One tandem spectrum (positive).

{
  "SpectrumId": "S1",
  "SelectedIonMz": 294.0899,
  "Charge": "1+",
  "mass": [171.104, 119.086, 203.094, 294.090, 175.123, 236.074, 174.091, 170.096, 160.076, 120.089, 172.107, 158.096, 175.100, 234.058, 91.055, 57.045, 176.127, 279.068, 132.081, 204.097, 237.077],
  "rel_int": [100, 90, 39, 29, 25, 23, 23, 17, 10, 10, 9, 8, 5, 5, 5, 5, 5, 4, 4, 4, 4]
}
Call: Likely formula C13H15N3O3S ([M+H]+, ion C13H16N3O3S+). Retention time: 20.0 min.
Annotated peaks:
m/z 57.045 C2H5N2+
m/z 91.055 C7H7+
m/z 119.086 C9H11+
m/z 158.096 C11H12N+
m/z 160.076 C10H10NO+
m/z 170.096 C12H12N+
m/z 175.123 C11H15N2+
m/z 234.058 C12H12NO2S+ (loss of CH4N2O)
m/z 294.090 C13H16N3O3S+ (precursor)
Candidates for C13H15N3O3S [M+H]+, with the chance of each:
CN(C)c1cccc2c(S(=O)(=O)NNC=O)cccc12 (in silico): 0.18
none of these: 0.82

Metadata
Source given for the study: environmental samples
Study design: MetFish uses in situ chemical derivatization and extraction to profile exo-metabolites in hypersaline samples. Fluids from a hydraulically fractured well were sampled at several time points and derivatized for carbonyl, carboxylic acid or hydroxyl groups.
Sample: method: carbonyl derivatization
Study: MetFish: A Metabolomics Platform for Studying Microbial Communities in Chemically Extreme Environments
